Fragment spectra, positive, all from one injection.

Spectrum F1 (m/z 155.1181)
{58.0658, 878} [C3H8N+]
{70.0658, 120} [C4H8N+]
{127.1232, 233} [C7H15N2+]
{137.0704, 79}
{155.1179, 999} [precursor]
Annotation: The ion is C8H15N2O+. Estimated probability 0.97. Retention 0.8 min.

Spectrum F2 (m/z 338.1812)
{57.0344, 119} [C3H5O+]
{58.0659, 999} [C3H8N+]
{70.0657, 139} [C4H8N+]
{74.0607, 321} [C3H8NO+]
{74.0972, 149} [C4H12N+]
{80.9486, 185}
{84.0449, 120} [C4H6NO+]
{85.0290, 294} [C4H5O2+]
{86.0606, 115} [C4H8NO+]
{87.0446, 166} [C4H7O2+]
{88.0761, 422} [C4H10NO+]
{96.0816, 153} [C6H10N+]
{98.0605, 264} [C5H8NO+]
{100.0761, 107} [C5H10NO+]
{101.0604, 101} [C5H9O2+]
{112.0762, 187} [C6H10NO+]
{118.0863, 134} [C5H12NO2+]
{130.0867, 162} [C6H12NO2+]
{131.0702, 145} [C6H11O3+]
{144.1020, 707} [C7H14NO2+]
{160.0971, 481} [C7H14NO3+]
{164.9208, 235}
{174.1126, 203} [C8H16NO3+]
{223.0424, 108}
{226.1067, 103}
{288.1461, 140}
{306.1545, 317}
{320.1711, 542} [C14H26NO7+]
Annotation: Likely formula C14H27NO8 ([M+H]+, ion C14H28NO8+). Likely class: Organooxygen compounds. Estimated probability 0.96. Retention 0.8 min.

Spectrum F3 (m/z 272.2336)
{58.0658, 59} [C3H8N+]
{74.0970, 75} [C4H12N+]
{100.0761, 126} [C5H10NO+]
{111.0445, 50} [C6H7O2+]
{128.0708, 57} [C6H10NO2+]
{128.1436, 999} [C8H18N+]
{145.1702, 72} [C8H21N2+]
{212.1284, 42}
{255.2074, 50} [C14H27N2O2+]
{272.2334, 865} [precursor]
Annotation: The ion is C14H30N3O2+. Estimated probability 0.93. Retention 1.0 min.

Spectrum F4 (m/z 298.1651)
{60.0564, 31}
{74.0604, 33} [C3H8NO+]
{74.0971, 63} [C4H12N+]
{88.0401, 33} [C3H6NO2+]
{94.0651, 30} [C6H8N+]
{95.8868, 32}
{96.0813, 56} [C6H10N+]
{110.0602, 37} [C6H8NO+]
{123.0437, 46} [C7H7O2+]
{124.0757, 81} [C7H10NO+]
{136.0759, 32} [C8H10NO+]
{140.0706, 58} [C7H10NO2+]
{142.0865, 66} [C7H12NO2+]
{173.0951, 30}
{180.1029, 33} [C10H14NO2+]
{181.0620, 34}
{190.0871, 37}
{192.1016, 45} [C11H14NO2+]
{234.0760, 51}
{234.1141, 45} [C13H16NO3+]
{238.1069, 80}
{238.1454, 56} [C13H20NO3+]
{252.1238, 41} [C13H18NO4+]
{280.1213, 51}
{280.1554, 63} [C15H22NO4+]
{280.1898, 31}
{298.1646, 999} [precursor]
Annotation: The ion is C15H24NO5+. Another ion of the same compound would help confirm this. Estimated probability 0.94. Retention 1.1 min.

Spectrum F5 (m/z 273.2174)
{55.0549, 28} [C4H7+]
{58.0659, 62} [C3H8N+]
{100.1125, 95} [C6H14N+]
{101.0601, 23} [C5H9O2+]
{111.0444, 39} [C6H7O2+]
{128.1436, 564} [C8H18N+]
{145.1700, 167} [C8H21N2+]
{182.1544, 31} [C11H20NO+]
{210.1492, 45} [C12H20NO2+]
{231.1340, 27}
{273.2173, 999} [precursor]
Annotation: Likely formula C14H28N2O3 ([M+H]+, ion C14H29N2O3+). Likely class: Fatty Acyls. Estimated probability 0.94. Retention 1.5 min.

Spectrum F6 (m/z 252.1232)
{188.1070, 41} [C12H14NO+]
{192.1021, 42} [C11H14NO2+]
{206.0808, 58} [C11H12NO3+]
{206.1187, 42} [C12H16NO2+]
{220.0961, 59}
{234.1127, 999} [C13H16NO3+]
{252.1240, 348} [precursor]
Annotation: Likely formula C13H17NO4 ([M+H]+, ion C13H18NO4+). Estimated probability 0.90. Retention 1.5 min.

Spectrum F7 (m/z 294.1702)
{95.0491, 14} [C6H7O+]
{96.0814, 56} [C6H10N+]
{108.0804, 14} [C7H10N+]
{136.0758, 16} [C8H10NO+]
{159.0803, 20} [C11H11O+]
{165.0914, 15} [C10H13O2+]
{174.0904, 16}
{176.1072, 12} [C11H14NO+]
{178.1587, 28} [C12H20N+]
{190.0863, 19} [C11H12NO2+]
{194.1162, 12}
{202.0868, 19}
{204.1012, 16}
{206.0818, 17} [C11H12NO3+]
{206.1183, 16} [C12H16NO2+]
{220.0967, 17} [C12H14NO3+]
{230.0844, 13}
{230.1537, 31} [C15H20NO+]
{234.1478, 16}
{248.0923, 16}
{248.1648, 31} [C15H22NO2+]
{249.1225, 15}
{250.1805, 14} [C15H24NO2+]
{276.0873, 33}
{276.1249, 40}
{276.1594, 63} [C16H22NO3+]
{277.1176, 16}
{294.1694, 999} [precursor]
Annotation: The ion is C16H24NO4+. Estimated probability 0.98. Retention 1.7 min.

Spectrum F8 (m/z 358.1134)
{57.0707, 82} [C4H9+]
{59.0498, 172} [C3H7O+]
{69.0341, 85} [C4H5O+]
{74.0971, 999} [C4H12N+]
{87.0448, 85} [C4H7O2+]
{95.0498, 96} [C6H7O+]
{124.0761, 85} [C7H10NO+]
{147.0803, 88} [C10H11O+]
{166.0863, 84} [C9H12NO2+]
{170.0815, 149} [C8H12NO3+]
{176.0701, 88}
{176.1062, 108}
{182.1537, 99}
{192.0644, 89}
{194.0805, 123}
{206.0819, 117} [C11H12NO3+]
{233.0812, 92} [C13H13O4+]
{248.0914, 114}
{250.1085, 84} [C13H16NO4+]
{266.1000, 99}
{272.2198, 147}
{276.0853, 147} [C11H16O8+•]
{276.1209, 91}
{294.0973, 166} [C14H16NO6+]
{295.0820, 101} [C14H15O7+]
{322.0915, 121}
{340.1032, 189} [C15H18NO8+]
{340.1675, 124}
Annotation: Ion formula probably C15H20NO9+. Estimated probability 0.66. Retention 1.8 min.

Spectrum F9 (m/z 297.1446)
{105.0704, 100} [C8H9+]
{107.0857, 111} [C8H11+]
{110.0603, 429} [C6H8NO+]
{124.0759, 480} [C7H10NO+]
{133.0652, 112} [C9H9O+]
{138.0916, 112} [C8H12NO+]
{159.0804, 133} [C11H11O+]
{161.0963, 118} [C11H13O+]
{162.0910, 154} [C10H12NO+]
{163.0753, 186} [C10H11O2+]
{177.0912, 120} [C11H13O2+]
{191.0708, 146} [C11H11O3+]
{194.0810, 138} [C10H12NO3+]
{205.0866, 140} [C12H13O3+]
{208.0970, 165} [C11H14NO3+]
{219.8517, 149}
{233.0821, 153} [C13H13O4+]
{233.1270, 97}
{234.0760, 96} [C12H12NO4+]
{234.1139, 100} [C13H16NO3+]
{235.1074, 196}
{236.0918, 102} [C12H14NO4+]
{251.1030, 169} [C12H15N2O4+]
{279.0976, 308}
{279.1343, 437} [C14H19N2O4+]
{279.1677, 109}
{280.1179, 96} [C14H18NO5+]
{297.1451, 999} [precursor]
Annotation: The ion is C14H21N2O5+. Estimated probability 0.98. Retention 2.0 min.

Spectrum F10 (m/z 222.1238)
{149.0836, 122} [C9H11NO+•]
{162.0914, 41} [C10H12NO+]
{165.0786, 89} [C9H11NO2+•]
{176.0708, 29} [C10H10NO2+]
{176.1068, 56}
{178.0859, 95} [C10H12NO2+]
{180.1020, 579} [C10H14NO2+]
{190.0883, 51}
{194.0813, 27}
{204.0659, 31}
{204.1019, 107}
{205.0972, 76} [C11H13N2O2+]
{206.0927, 93} [C10H12N3O2+]
{207.1007, 58}
{222.1232, 999} [precursor]
Annotation: Likely formula C11H15N3O2 ([M+H]+, ion C11H16N3O2+). Estimated probability 0.94. Retention 2.1 min.
Candidates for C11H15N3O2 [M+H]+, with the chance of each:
- 7,8-dimethoxy-4,5-dihydro-1H-1,3-benzodiazepin-2-amine, COc1cc2c(cc1OC)NC(N)=NCC2 43%
- 5-(3,4-dimethoxyphenyl)-4,5-dihydro-1H-imidazol-2-amine, COc1ccc(C2CN=C(N)N2)cc1OC 12%
- 6,7-dimethoxy-N-methyl-3,4-dihydro-1H-quinazolin-2-imine, CN=C1NCc2cc(OC)c(OC)cc2N1 3%
- other 42%

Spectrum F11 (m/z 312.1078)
{74.0970, 999} [C4H12N+]
{124.0764, 247} [C7H10NO+]
{131.0858, 199} [C10H11+]
{136.0758, 175} [C8H10NO+]
{161.0957, 171} [C11H13O+]
{164.0706, 153} [C9H10NO2+]
{174.0914, 159} [C11H12NO+]
{176.1074, 219} [C11H14NO+]
{177.0911, 264} [C11H13O2+]
{192.1031, 143} [C11H14NO2+]
{202.0887, 148}
{204.1026, 169} [C12H14NO2+]
{206.0806, 205}
{220.0982, 324} [C12H14NO3+]
{222.1123, 173} [C12H16NO3+]
{230.0812, 184} [C13H12NO3+]
{231.0662, 143} [C13H11O4+]
{238.1088, 201} [C12H16NO4+]
{238.1454, 151}
{248.0919, 666} [C13H14NO4+]
{248.1271, 225}
{252.0843, 180}
{266.1040, 404} [C13H16NO5+]
{276.0881, 228} [C14H14NO5+]
{294.0975, 695} [C14H16NO6+]
{294.1318, 232}
{294.1727, 160}
{312.1038, 489}
Annotation: The ion is C14H18NO7+. Estimated probability 1.00. Retention 2.1 min.

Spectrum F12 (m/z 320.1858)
{74.0970, 38} [C4H12N+]
{84.0452, 35} [C4H6NO+]
{104.9339, 16}
{110.0608, 22} [C6H8NO+]
{111.0442, 18} [C6H7O2+]
{136.0746, 16}
{161.0971, 16} [C11H13O+]
{162.1294, 18}
{171.0806, 14} [C12H11O+]
{176.1437, 193} [C12H18N+]
{188.1064, 18}
{190.0883, 15}
{190.1231, 17} [C12H16NO+]
{201.1122, 36} [C10H17O4+]
{230.1538, 32} [C15H20NO+]
{232.0985, 16} [C13H14NO3+]
{256.1001, 17}
{258.1176, 23}
{258.1493, 25} [C16H20NO2+]
{260.1356, 15}
{274.0751, 16}
{274.1110, 29}
{292.1195, 17}
{302.0672, 15}
{302.1043, 27}
{302.1446, 29}
{302.1774, 23}
{320.1860, 999} [precursor]
Annotation: The ion is C18H26NO4+. Estimated probability 0.95. Retention 2.1 min.

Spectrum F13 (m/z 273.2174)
{55.0550, 40} [C4H7+]
{100.1125, 89} [C6H14N+]
{111.0444, 116} [C6H7O2+]
{114.1280, 999} [C7H16N+]
{131.1544, 95} [C7H19N2+]
{273.2175, 938} [precursor]
Annotation: Likely formula C14H28N2O3 ([M+H]+, ion C14H29N2O3+). Likely class: Fatty Acyls. Estimated probability 0.98. Retention 2.1 min.
Candidates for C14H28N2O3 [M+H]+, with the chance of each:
- CNCCCCCCNC(=O)CCCCCC(=O)O (in silico) 14%
- other 86%

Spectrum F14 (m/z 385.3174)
{72.0450, 58} [C3H6NO+]
{74.0971, 244} [C4H12N+]
{83.0860, 60} [C6H11+]
{100.1125, 895} [C6H14N+]
{114.1279, 107} [C7H16N+]
{128.1071, 38} [C7H14NO+]
{142.1228, 367} [C8H16NO+]
{159.1492, 53} [C8H19N2O+]
{173.0594, 37} [C11H9O2+]
{205.0858, 48} [C12H13O3+]
{209.1647, 182} [C12H21N2O+]
{210.1487, 98} [C12H20NO2+]
{217.0861, 37}
{227.1762, 109} [C12H23N2O2+]
{257.0814, 42}
{269.1866, 86} [C14H25N2O3+]
{275.0898, 39}
{321.0975, 37}
{367.3062, 53}
{385.3172, 999} [precursor]
Annotation: Likely formula C20H40N4O3 ([M+H]+, ion C20H41N4O3+). Estimated probability 0.92. Retention 2.4 min.

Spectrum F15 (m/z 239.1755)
{58.0658, 157} [C3H8N+]
{100.1125, 359} [C6H14N+]
{112.1124, 999} [C7H14N+]
{221.1649, 61} [C13H21N2O+]
{239.1754, 145} [precursor]
Annotation: The ion is C13H23N2O2+. Estimated probability 0.99. Retention 2.4 min.

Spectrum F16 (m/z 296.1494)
{57.0706, 88} [C4H9+]
{74.0970, 999} [C4H12N+]
{105.0706, 81} [C8H9+]
{124.0760, 103} [C7H10NO+]
{149.0964, 135} [C10H13O+]
{160.0760, 104} [C10H10NO+]
{165.0912, 152} [C10H13O2+]
{178.0869, 86} [C10H12NO2+]
{190.0866, 109} [C11H12NO2+]
{192.1024, 148} [C11H14NO2+]
{204.1027, 126} [C12H14NO2+]
{205.0866, 79} [C12H13O3+]
{208.1329, 84} [C12H18NO2+]
{217.9559, 152}
{218.0805, 99}
{222.1130, 89} [C12H16NO3+]
{232.0988, 153}
{232.1339, 84} [C14H18NO2+]
{236.1649, 169}
{250.1086, 186} [C13H16NO4+]
{250.1437, 195} [C14H20NO3+]
{251.1465, 276}
{260.0923, 85}
{278.0705, 73}
{278.1035, 235}
{278.1383, 76}
{278.1754, 99}
{296.1511, 645} [precursor]
Annotation: Likely formula C15H21NO5 ([M+H]+, ion C15H22NO5+). Estimated probability 0.90. Retention 2.4 min.

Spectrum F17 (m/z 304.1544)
{74.0971, 93} [C4H12N+]
{79.0545, 34} [C6H7+]
{93.0704, 80} [C7H9+]
{110.0605, 30} [C6H8NO+]
{121.1015, 259} [C9H13+]
{131.0859, 83} [C10H11+]
{138.0551, 49} [C7H8NO2+]
{149.0963, 50} [C10H13O+]
{150.0549, 246} [C8H8NO2+]
{152.0717, 30} [C8H10NO2+]
{230.1175, 267} [C14H16NO2+]
{240.1031, 31} [C15H14NO2+]
{244.0974, 45} [C14H14NO3+]
{258.0798, 32}
{258.1187, 55}
{258.1488, 739} [C16H20NO2+]
{260.1655, 53} [C16H22NO2+]
{268.1336, 52} [C17H18NO2+]
{268.1656, 30}
{272.0555, 46}
{276.1275, 33}
{286.1461, 235}
{286.1802, 48}
{304.1542, 999} [precursor]
Annotation: Likely formula C17H21NO4 ([M+H]+, ion C17H22NO4+). Estimated probability 0.95. Retention 2.5 min.

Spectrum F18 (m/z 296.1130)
{57.0706, 115} [C4H9+]
{74.0971, 999} [C4H12N+]
{93.0704, 92} [C7H9+]
{109.0652, 89} [C7H9O+]
{110.0606, 108} [C6H8NO+]
{124.0756, 154} [C7H10NO+]
{147.0804, 91} [C10H11O+]
{150.0907, 107}
{176.0702, 95} [C10H10NO2+]
{176.1074, 92} [C11H14NO+]
{190.0877, 113} [C11H12NO2+]
{204.1021, 102} [C12H14NO2+]
{206.1169, 95}
{218.0819, 147} [C12H12NO3+]
{218.1179, 89} [C13H16NO2+]
{218.7520, 191}
{222.1135, 105} [C12H16NO3+]
{232.0980, 185} [C13H14NO3+]
{232.1336, 101}
{234.1134, 86} [C13H16NO3+]
{236.0929, 83} [C12H14NO4+]
{250.1082, 360} [C13H16NO4+]
{260.0926, 104} [C14H14NO4+]
{260.1277, 100}
{264.0843, 83}
{278.1032, 248} [C14H16NO5+]
{278.1394, 187}
{296.1127, 379} [precursor]
Annotation: Likely formula C14H17NO6 ([M+H]+, ion C14H18NO6+). Estimated probability 0.74. Retention 2.5 min.
Candidates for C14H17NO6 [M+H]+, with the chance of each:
- O=C(O)CCC(C(=O)O)N1C(=O)C2C3CCC(C3)C2C1=O 10%
- other 90%

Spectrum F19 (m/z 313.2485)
{55.0549, 24} [C4H7+]
{83.0860, 40} [C6H11+]
{100.1125, 535} [C6H14N+]
{117.1389, 34} [C6H17N2+]
{168.1747, 121} [C11H22N+]
{185.2014, 71} [C11H25N2+]
{209.1648, 74} [C12H21N2O+]
{210.1489, 39} [C12H20NO2+]
{227.1756, 25} [C12H23N2O2+]
{245.1861, 93} [C12H25N2O3+]
{313.2484, 999} [precursor]
Annotation: Likely formula C17H32N2O3 ([M+H]+, ion C17H33N2O3+). Likely class: Fatty Acyls. Estimated probability 0.88. Retention 2.6 min.
Candidates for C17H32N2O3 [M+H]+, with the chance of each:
- O=C(O)CCCCC(=O)NCCCCCCNC1CCCC1 (in silico) 17%
- other 83%

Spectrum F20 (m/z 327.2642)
{74.0971, 50} [C4H12N+]
{89.0604, 26}
{100.1125, 50} [C6H14N+]
{111.0446, 24} [C6H7O2+]
{114.1280, 412} [C7H16N+]
{131.1545, 58} [C7H19N2+]
{175.0750, 25} [C11H11O2+]
{182.1541, 22} [C11H20NO+]
{182.1908, 28} [C12H24N+]
{189.0910, 17}
{199.2168, 42} [C12H27N2+]
{203.0700, 20}
{210.1487, 25} [C12H20NO2+]
{217.0857, 23}
{259.2017, 200} [C13H27N2O3+]
{263.0923, 18}
{327.2642, 999} [precursor]
Annotation: The ion is C18H35N2O3+. Estimated probability 0.99. Retention 2.7 min.

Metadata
Source given for the study: environmental samples
Mass spectrometer: Q Exactive HF
Preparation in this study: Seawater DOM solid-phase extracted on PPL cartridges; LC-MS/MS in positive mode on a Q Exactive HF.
This injection: method: LC-MS/MS positive mode, Q Exactive HF; setting: incubation experiment E3; material: seawater dissolved organic matter; extract: PPL solid-phase extraction
Title: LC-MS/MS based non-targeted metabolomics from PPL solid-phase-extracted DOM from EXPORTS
